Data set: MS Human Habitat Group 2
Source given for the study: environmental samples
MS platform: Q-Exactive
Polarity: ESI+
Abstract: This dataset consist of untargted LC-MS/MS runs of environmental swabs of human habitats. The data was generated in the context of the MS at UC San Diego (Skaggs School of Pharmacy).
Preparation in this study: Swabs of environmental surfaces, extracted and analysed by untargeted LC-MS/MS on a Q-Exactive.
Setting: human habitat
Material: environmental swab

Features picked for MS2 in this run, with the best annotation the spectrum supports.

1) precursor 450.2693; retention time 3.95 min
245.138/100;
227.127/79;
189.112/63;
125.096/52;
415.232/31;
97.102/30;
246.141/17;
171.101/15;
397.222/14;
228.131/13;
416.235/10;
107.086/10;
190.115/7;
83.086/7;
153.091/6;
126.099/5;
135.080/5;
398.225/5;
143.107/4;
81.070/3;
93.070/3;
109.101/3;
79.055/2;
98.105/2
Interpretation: Tentative composition C21H40NO9+.
Fragment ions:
  83.086 C6H11+
  97.102 C7H13+
  107.086 C8H11+
  125.096 C8H13O+
  135.080 C9H11O+
  143.107 C8H15O2+
  153.091 C9H13O2+
  171.101 C9H15O3+
  189.112 C9H17O4+
  227.127 C12H19O4+
  245.138 C12H21O5+
  397.222 C21H33O7+ loss of 2 H2O + NH3
  415.232 C21H35O8+ loss of H2O + NH3

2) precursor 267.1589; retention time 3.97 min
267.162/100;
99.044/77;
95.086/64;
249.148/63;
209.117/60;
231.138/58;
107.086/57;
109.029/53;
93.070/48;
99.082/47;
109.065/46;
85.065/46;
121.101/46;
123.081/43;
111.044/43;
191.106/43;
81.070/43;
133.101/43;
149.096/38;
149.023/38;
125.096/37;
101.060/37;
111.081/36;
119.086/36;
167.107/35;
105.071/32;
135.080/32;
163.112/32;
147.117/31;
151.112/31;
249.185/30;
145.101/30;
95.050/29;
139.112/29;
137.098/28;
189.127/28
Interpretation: Unassigned.

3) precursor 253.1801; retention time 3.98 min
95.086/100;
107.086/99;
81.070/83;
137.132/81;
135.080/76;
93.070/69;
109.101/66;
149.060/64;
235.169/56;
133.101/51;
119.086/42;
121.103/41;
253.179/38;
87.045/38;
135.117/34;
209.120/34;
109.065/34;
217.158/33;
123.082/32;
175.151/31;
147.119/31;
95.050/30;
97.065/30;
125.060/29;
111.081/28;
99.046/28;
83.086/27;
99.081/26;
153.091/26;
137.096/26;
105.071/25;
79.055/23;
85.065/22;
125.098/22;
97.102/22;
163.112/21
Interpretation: Likely formula C15H24O3 ([M+H]+, ion C15H25O3+). Estimated probability 0.94.
Fragment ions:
  79.055 C6H7+ loss of C9H18O3
  81.070 C6H9+ loss of C9H16O3
  83.086 C6H11+ loss of C9H14O3
  85.065 C5H9O+ loss of C10H16O2
  87.045 C4H7O2+ loss of C11H18O
  93.070 C7H9+ loss of C8H16O3
  95.050 C6H7O+ loss of C9H18O2
  95.086 C7H11+ loss of C8H14O3
  97.065 C6H9O+ loss of C9H16O2
  97.102 C7H13+ loss of C8H12O3
  99.081 C6H11O+ loss of C9H14O2
  107.086 C8H11+ loss of C7H14O3
  109.065 C7H9O+ loss of C8H16O2
  109.101 C8H13+ loss of C7H12O3
  111.081 C7H11O+ loss of C8H14O2
  119.086 C9H11+ loss of C6H14O3
  125.060 C7H9O2+ loss of C8H16O
  135.080 C9H11O+ loss of C6H14O2
  135.117 C10H15+ loss of C5H10O3
  137.096 C9H13O+ loss of C6H12O2
  137.132 C10H17+ loss of C5H8O3
  153.091 C9H13O2+ loss of C6H12O
  163.112 C11H15O+ loss of C4H10O2
  217.158 C15H21O+ loss of 2 H2O
  235.169 C15H23O2+ loss of H2O
  253.179 precursor

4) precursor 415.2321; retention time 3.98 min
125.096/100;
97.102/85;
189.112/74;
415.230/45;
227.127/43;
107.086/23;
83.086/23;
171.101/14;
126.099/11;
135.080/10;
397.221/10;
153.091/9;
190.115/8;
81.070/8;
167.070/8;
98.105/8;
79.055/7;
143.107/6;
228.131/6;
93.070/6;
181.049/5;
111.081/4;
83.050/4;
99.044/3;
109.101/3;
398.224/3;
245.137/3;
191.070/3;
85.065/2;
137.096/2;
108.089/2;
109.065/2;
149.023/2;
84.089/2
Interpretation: The ion is C21H35O8+. Estimated probability 0.94.
Fragment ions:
  79.055 C6H7+
  81.070 C6H9+
  83.050 C5H7O+
  83.086 C6H11+
  93.070 C7H9+
  97.102 C7H13+
  107.086 C8H11+
  111.081 C7H11O+
  125.096 C8H13O+
  135.080 C9H11O+
  143.107 C8H15O2+
  153.091 C9H13O2+
  167.070 C9H11O3+
  171.101 C9H15O3+
  181.049 C9H9O4+
  189.112 C9H17O4+
  227.127 C12H19O4+ loss of C9H16O4
  397.221 C21H33O7+ loss of H2O
  415.230 precursor

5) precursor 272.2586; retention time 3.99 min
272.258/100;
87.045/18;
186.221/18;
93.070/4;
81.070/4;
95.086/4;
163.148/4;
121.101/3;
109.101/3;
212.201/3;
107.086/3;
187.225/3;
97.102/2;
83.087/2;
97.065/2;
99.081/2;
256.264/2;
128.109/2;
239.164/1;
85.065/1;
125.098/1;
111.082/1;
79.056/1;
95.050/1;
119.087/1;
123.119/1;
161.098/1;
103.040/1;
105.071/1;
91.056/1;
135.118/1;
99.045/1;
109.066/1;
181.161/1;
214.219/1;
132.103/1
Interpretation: The ion is C16H34NO2+. Estimated probability 0.99.
Ranked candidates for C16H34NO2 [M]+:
  3-carboxypropyl-decyl-dimethylazanium, CCCCCCCCCC[N+](C)(C)CCCC(=O)O 0.24
  other 0.76
Fragment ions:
  81.070 C6H9+ loss of C10H25NO2
  85.065 C5H9O+ loss of C11H25NO
  87.045 C4H7O2+ loss of C12H27N
  93.070 C7H9+ loss of C9H25NO2
  95.086 C7H11+ loss of C9H23NO2
  97.065 C6H9O+ loss of C10H25NO
  97.102 C7H13+ loss of C9H21NO2
  99.081 C6H11O+ loss of C10H23NO
  107.086 C8H11+ loss of C8H23NO2
  109.101 C8H13+ loss of C8H21NO2
  121.101 C9H13+ loss of C7H21NO2
  186.221 C12H28N+ loss of C4H6O2
  212.201 C13H26NO+ loss of C3H8O
  272.258 precursor

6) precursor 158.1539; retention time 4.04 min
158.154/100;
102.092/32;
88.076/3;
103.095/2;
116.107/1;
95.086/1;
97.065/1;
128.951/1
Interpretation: Likely formula C9H19NO ([M+H]+, ion C9H20NO+). Estimated probability 0.94.
Fragment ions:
  88.076 C4H10NO+ loss of C5H10
  102.092 C5H12NO+ loss of C4H8
  158.154 precursor

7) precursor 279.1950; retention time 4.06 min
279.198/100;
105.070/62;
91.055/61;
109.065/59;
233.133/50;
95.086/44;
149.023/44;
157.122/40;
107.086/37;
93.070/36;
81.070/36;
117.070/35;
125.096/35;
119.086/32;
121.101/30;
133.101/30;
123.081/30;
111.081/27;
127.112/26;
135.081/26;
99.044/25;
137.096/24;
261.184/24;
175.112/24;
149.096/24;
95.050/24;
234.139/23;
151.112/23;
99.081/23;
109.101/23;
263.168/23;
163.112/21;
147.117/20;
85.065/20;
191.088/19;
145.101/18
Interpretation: No confident match or formula.

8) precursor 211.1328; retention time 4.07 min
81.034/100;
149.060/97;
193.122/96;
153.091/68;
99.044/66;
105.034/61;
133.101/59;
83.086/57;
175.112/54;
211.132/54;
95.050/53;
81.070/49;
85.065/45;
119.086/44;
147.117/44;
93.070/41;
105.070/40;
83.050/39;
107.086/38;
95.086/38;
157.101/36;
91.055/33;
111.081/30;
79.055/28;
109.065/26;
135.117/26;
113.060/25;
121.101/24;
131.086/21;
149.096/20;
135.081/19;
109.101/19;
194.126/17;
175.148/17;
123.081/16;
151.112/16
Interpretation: Likely formula C12H18O3 ([M+H]+, ion C12H19O3+). Estimated probability 0.91.
Fragment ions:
  79.055 C6H7+ loss of C6H12O3
  81.034 C5H5O+ loss of C7H14O2
  81.070 C6H9+ loss of C6H10O3
  83.050 C5H7O+ loss of C7H12O2
  83.086 C6H11+ loss of C6H8O3
  85.065 C5H9O+ loss of C7H10O2
  91.055 C7H7+ loss of C5H12O3
  93.070 C7H9+ loss of C5H10O3
  95.050 C6H7O+ loss of C6H12O2
  95.086 C7H11+ loss of C5H8O3
  99.044 C5H7O2+ loss of C7H12O
  105.034 C7H5O+ loss of C5H14O2
  105.070 C8H9+ loss of C4H10O3
  107.086 C8H11+ loss of C4H8O3
  109.065 C7H9O+ loss of C5H10O2
  109.101 C8H13+ loss of C4H6O3
  111.081 C7H11O+ loss of C5H8O2
  113.060 C6H9O2+ loss of C6H10O
  119.086 C9H11+ loss of C3H8O3
  121.101 C9H13+ loss of C3H6O3
  123.081 C8H11O+ loss of C4H8O2
  131.086 C10H11+ loss of C2H8O3
  135.081 C9H11O+ loss of C3H8O2
  135.117 C10H15+ loss of C2H4O3
  147.117 C11H15+ loss of CH2O2 + H2O
  149.060 C9H9O2+ loss of C3H10O
  149.096 C10H13O+ loss of C2H6O2
  151.112 C10H15O+ loss of C2H4O2
  153.091 C9H13O2+ loss of C3H6O
  157.101 C12H13+ loss of 3 H2O
  175.112 C12H15O+ loss of 2 H2O
  193.122 C12H17O2+ loss of H2O
  211.132 precursor

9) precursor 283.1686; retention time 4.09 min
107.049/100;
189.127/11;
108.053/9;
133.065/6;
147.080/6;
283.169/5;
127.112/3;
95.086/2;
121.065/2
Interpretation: The ion is C19H23O2+. Estimated probability 1.00.
Fragment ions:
  107.049 C7H7O+ loss of C12H16O
  133.065 C9H9O+ loss of C10H14O
  147.080 C10H11O+ loss of C9H12O
  189.127 C13H17O+ loss of C6H6O
  283.169 precursor

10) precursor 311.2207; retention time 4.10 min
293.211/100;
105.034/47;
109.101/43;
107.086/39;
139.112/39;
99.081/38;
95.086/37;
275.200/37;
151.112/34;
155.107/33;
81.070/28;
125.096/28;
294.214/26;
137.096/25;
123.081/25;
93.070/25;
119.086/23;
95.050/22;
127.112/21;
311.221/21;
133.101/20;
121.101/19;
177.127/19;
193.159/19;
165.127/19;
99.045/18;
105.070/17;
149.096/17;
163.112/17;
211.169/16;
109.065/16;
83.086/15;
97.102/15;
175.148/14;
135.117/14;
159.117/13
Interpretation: The ion is C18H31O4+. Estimated probability 1.00.
Fragment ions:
  81.070 C6H9+
  83.086 C6H11+
  93.070 C7H9+
  95.050 C6H7O+
  95.086 C7H11+
  97.102 C7H13+
  99.045 C5H7O2+
  99.081 C6H11O+
  105.034 C7H5O+
  105.070 C8H9+
  107.086 C8H11+
  109.065 C7H9O+
  109.101 C8H13+
  119.086 C9H11+ loss of C9H20O4
  121.101 C9H13+ loss of C9H18O4
  123.081 C8H11O+ loss of C10H20O3
  125.096 C8H13O+ loss of C10H18O3
  127.112 C8H15O+ loss of C10H16O3
  135.117 C10H15+ loss of C8H16O4
  137.096 C9H13O+ loss of C9H18O3
  139.112 C9H15O+ loss of C9H16O3
  149.096 C10H13O+ loss of C8H18O3
  151.112 C10H15O+ loss of C8H16O3
  155.107 C9H15O2+ loss of C9H16O2
  159.117 C12H15+ loss of C6H16O4
  163.112 C11H15O+ loss of C7H16O3
  165.127 C11H17O+ loss of C7H14O3
  175.148 C13H19+ loss of C5H12O4
  177.127 C12H17O+ loss of C6H14O3
  193.159 C13H21O+ loss of C5H10O3
  211.169 C13H23O2+ loss of C5H8O2
  275.200 C18H27O2+ loss of 2 H2O
  293.211 C18H29O3+ loss of H2O
  311.221 precursor

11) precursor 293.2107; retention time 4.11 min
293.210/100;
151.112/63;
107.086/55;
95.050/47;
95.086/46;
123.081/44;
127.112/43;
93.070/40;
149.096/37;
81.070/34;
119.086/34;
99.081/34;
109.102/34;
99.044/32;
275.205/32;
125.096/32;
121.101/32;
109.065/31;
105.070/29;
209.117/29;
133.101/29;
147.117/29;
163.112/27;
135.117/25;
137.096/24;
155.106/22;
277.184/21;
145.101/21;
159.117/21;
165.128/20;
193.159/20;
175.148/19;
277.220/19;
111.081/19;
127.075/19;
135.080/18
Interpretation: The ion is C18H29O3+. Estimated probability 1.00.
Fragment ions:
  81.070 C6H9+
  93.070 C7H9+
  95.050 C6H7O+ loss of C12H22O2
  95.086 C7H11+ loss of C11H18O3
  99.044 C5H7O2+ loss of C13H22O
  99.081 C6H11O+ loss of C12H18O2
  105.070 C8H9+ loss of C10H20O3
  107.086 C8H11+ loss of C10H18O3
  109.065 C7H9O+ loss of C11H20O2
  109.102 C8H13+ loss of C10H16O3
  111.081 C7H11O+ loss of C11H18O2
  119.086 C9H11+ loss of C9H18O3
  121.101 C9H13+ loss of C9H16O3
  123.081 C8H11O+ loss of C10H18O2
  125.096 C8H13O+ loss of C10H16O2
  127.075 C7H11O2+ loss of C11H18O
  127.112 C8H15O+ loss of C10H14O2
  135.080 C9H11O+ loss of C9H18O2
  135.117 C10H15+ loss of C8H14O3
  137.096 C9H13O+ loss of C9H16O2
  145.101 C11H13+ loss of C7H16O3
  147.117 C11H15+ loss of C7H14O3
  149.096 C10H13O+ loss of C8H16O2
  151.112 C10H15O+ loss of C8H14O2
  155.106 C9H15O2+ loss of C9H14O
  159.117 C12H15+ loss of C6H14O3
  163.112 C11H15O+ loss of C7H14O2
  165.128 C11H17O+ loss of C7H12O2
  175.148 C13H19+ loss of C5H10O3
  193.159 C13H21O+ loss of C5H8O2
  209.117 C12H17O3+ loss of C6H12
  293.210 precursor

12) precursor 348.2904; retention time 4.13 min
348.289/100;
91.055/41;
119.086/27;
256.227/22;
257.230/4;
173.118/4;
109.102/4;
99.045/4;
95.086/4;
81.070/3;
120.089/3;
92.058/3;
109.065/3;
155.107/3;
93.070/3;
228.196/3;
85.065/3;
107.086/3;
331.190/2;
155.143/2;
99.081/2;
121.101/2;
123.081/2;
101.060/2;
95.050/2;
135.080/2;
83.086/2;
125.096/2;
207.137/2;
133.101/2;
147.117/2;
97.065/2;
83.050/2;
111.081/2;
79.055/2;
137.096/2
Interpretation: Likely formula C22H38NO2 ([M]+, ion C22H38NO2+). Estimated probability 0.92.
Ranked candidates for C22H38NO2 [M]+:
  C[N+](C)(CCCCCCCCCCCCC(=O)O)Cc1ccccc1 (in silico) 0.19
  other 0.81
Fragment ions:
  81.070 C6H9+
  83.086 C6H11+
  85.065 C5H9O+
  91.055 C7H7+
  93.070 C7H9+
  95.050 C6H7O+
  95.086 C7H11+
  97.065 C6H9O+
  99.045 C5H7O2+
  99.081 C6H11O+
  101.060 C5H9O2+
  107.086 C8H11+
  109.065 C7H9O+
  109.102 C8H13+
  119.086 C9H11+
  121.101 C9H13+
  123.081 C8H11O+
  125.096 C8H13O+
  135.080 C9H11O+
  147.117 C11H15+
  155.107 C9H15O2+ loss of C13H23N
  155.143 C10H19O+ loss of C12H19NO
  207.137 C13H19O2+ loss of C9H19N
  228.196 C13H26NO2+ loss of C9H12
  256.227 C15H30NO2+ loss of C7H8
  348.289 precursor

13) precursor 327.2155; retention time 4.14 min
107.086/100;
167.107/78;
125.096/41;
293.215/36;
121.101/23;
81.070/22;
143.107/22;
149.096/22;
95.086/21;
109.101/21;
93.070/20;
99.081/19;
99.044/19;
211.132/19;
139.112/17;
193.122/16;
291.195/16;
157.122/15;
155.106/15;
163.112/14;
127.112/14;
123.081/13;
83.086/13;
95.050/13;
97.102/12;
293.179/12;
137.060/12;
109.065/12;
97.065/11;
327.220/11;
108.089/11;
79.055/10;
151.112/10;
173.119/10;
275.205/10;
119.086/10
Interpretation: Likely formula C18H30O5 ([M+H]+, ion C18H31O5+). Estimated probability 0.94.
Fragment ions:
  79.055 C6H7+
  81.070 C6H9+
  83.086 C6H11+
  93.070 C7H9+
  95.050 C6H7O+
  95.086 C7H11+
  97.065 C6H9O+
  97.102 C7H13+
  99.044 C5H7O2+
  99.081 C6H11O+
  107.086 C8H11+
  109.065 C7H9O+
  109.101 C8H13+
  119.086 C9H11+
  121.101 C9H13+
  123.081 C8H11O+
  125.096 C8H13O+
  127.112 C8H15O+
  137.060 C8H9O2+ loss of C10H22O3
  139.112 C9H15O+ loss of C9H16O4
  143.107 C8H15O2+ loss of C10H16O3
  149.096 C10H13O+ loss of C8H18O4
  151.112 C10H15O+ loss of C8H16O4
  155.106 C9H15O2+ loss of C9H16O3
  157.122 C9H17O2+ loss of C9H14O3
  163.112 C11H15O+ loss of C7H16O4
  167.107 C10H15O2+ loss of C8H16O3
  193.122 C12H17O2+ loss of C6H14O3
  211.132 C12H19O3+ loss of C6H12O2
  291.195 C18H27O3+ loss of 2 H2O
  327.220 precursor

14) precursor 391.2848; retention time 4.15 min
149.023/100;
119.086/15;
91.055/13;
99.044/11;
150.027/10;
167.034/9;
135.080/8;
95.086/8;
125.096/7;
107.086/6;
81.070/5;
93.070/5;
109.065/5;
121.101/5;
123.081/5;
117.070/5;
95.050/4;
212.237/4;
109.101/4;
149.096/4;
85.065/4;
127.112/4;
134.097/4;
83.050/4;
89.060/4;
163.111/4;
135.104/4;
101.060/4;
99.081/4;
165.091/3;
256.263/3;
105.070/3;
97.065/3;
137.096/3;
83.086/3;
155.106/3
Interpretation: Likely formula C24H38O4 ([M+H]+, ion C24H39O4+). Estimated probability 1.00.
Ranked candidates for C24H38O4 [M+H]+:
  CC(=O)OCC=C(C)CCC=C(C)CCC=C(CCC=C(C)C)COC(C)=O 0.05
  bis[(2E)-3,7-dimethylocta-2,6-dienyl] butanedioate, CC(C)=CCCC(C)=CCOC(=O)CCC(=O)OCC=C(C)CCC=C(C)C 0.04
  Dioctyl Phthalate, CCCCCCCCOC(=O)c1ccccc1C(=O)OCCCCCCCC 0.04
  other 0.87
Fragment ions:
  81.070 C6H9+
  85.065 C5H9O+
  91.055 C7H7+
  93.070 C7H9+
  95.050 C6H7O+
  95.086 C7H11+
  99.044 C5H7O2+
  107.086 C8H11+
  109.065 C7H9O+
  109.101 C8H13+
  117.070 C9H9+
  119.086 C9H11+
  121.101 C9H13+
  123.081 C8H11O+
  125.096 C8H13O+
  127.112 C8H15O+
  135.080 C9H11O+
  149.023 C8H5O3+
  149.096 C10H13O+
  167.034 C8H7O4+

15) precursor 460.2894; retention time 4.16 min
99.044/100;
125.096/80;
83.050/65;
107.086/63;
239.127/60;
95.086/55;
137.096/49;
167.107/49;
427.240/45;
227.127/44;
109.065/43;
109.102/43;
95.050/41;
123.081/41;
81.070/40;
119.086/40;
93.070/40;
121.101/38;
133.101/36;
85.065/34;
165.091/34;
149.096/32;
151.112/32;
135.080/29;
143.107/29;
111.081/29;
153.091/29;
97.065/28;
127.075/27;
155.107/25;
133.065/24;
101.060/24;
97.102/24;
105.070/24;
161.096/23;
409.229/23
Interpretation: The ion is C23H42NO8+. Estimated probability 0.98.
Fragment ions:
  81.070 C6H9+
  83.050 C5H7O+
  85.065 C5H9O+
  93.070 C7H9+
  95.050 C6H7O+
  95.086 C7H11+
  97.065 C6H9O+
  97.102 C7H13+
  99.044 C5H7O2+
  101.060 C5H9O2+
  105.070 C8H9+
  107.086 C8H11+
  109.065 C7H9O+
  109.102 C8H13+
  111.081 C7H11O+
  119.086 C9H11+
  121.101 C9H13+
  123.081 C8H11O+
  125.096 C8H13O+
  127.075 C7H11O2+
  133.065 C9H9O+
  135.080 C9H11O+
  137.096 C9H13O+
  143.107 C8H15O2+
  149.096 C10H13O+
  151.112 C10H15O+
  153.091 C9H13O2+
  155.107 C9H15O2+
  161.096 C11H13O+
  165.091 C10H13O2+
  167.107 C10H15O2+
  227.127 C12H19O4+
  239.127 C13H19O4+

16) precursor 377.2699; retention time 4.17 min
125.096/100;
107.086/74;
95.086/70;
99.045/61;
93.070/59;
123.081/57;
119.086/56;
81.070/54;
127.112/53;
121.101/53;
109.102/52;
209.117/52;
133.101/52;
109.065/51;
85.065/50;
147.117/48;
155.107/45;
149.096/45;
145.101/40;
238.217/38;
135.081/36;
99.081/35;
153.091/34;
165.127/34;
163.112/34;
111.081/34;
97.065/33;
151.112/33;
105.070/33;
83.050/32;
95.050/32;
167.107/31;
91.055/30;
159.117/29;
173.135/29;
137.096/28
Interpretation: Level 4: C23H37O4+.
Fragment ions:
  81.070 C6H9+
  83.050 C5H7O+
  85.065 C5H9O+
  91.055 C7H7+
  93.070 C7H9+
  95.050 C6H7O+
  95.086 C7H11+
  97.065 C6H9O+
  99.045 C5H7O2+
  99.081 C6H11O+
  105.070 C8H9+
  107.086 C8H11+
  109.065 C7H9O+
  109.102 C8H13+
  111.081 C7H11O+
  119.086 C9H11+
  121.101 C9H13+
  123.081 C8H11O+
  125.096 C8H13O+
  127.112 C8H15O+
  135.081 C9H11O+
  137.096 C9H13O+
  145.101 C11H13+
  147.117 C11H15+
  149.096 C10H13O+
  151.112 C10H15O+
  153.091 C9H13O2+
  155.107 C9H15O2+
  159.117 C12H15+
  163.112 C11H15O+
  165.127 C11H17O+
  167.107 C10H15O2+
  209.117 C12H17O3+ loss of C11H20O

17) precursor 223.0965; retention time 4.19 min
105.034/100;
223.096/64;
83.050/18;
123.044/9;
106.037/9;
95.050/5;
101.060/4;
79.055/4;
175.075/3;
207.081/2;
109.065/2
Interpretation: The ion is C12H15O4+. Likely class: Benzene and substituted derivatives. Estimated probability 1.00.
Ranked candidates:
  [3-(hydroxymethyl)oxetan-3-yl]methyl benzoate, O=C(OCC1(CO)COC1)c1ccccc1 as [M+H]+ 0.16
  [3-hydroxy-2,2-bis(hydroxymethyl)propyl] benzoate, O=C(OCC(CO)(CO)CO)c1ccccc1 as [M+H-H2O]+ 0.07
  other 0.77
Fragment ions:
  83.050 C5H7O+ loss of C7H8O3
  95.050 C6H7O+ loss of C6H8O3
  101.060 C5H9O2+ loss of C7H6O2
  105.034 C7H5O+ loss of C5H10O3
  123.044 C7H7O2+ loss of C5H8O2
  223.096 precursor

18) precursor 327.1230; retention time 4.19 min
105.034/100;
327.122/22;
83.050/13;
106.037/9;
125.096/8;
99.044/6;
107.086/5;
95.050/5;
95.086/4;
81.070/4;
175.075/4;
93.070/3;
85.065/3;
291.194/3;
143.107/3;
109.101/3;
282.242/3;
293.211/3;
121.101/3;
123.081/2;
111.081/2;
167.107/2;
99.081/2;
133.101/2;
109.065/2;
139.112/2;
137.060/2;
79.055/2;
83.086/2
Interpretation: The ion is C19H19O5+. Estimated probability 1.00.
Fragment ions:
  83.050 C5H7O+
  95.050 C6H7O+
  95.086 C7H11+
  99.044 C5H7O2+
  105.034 C7H5O+
  107.086 C8H11+
  125.096 C8H13O+
  327.122 precursor
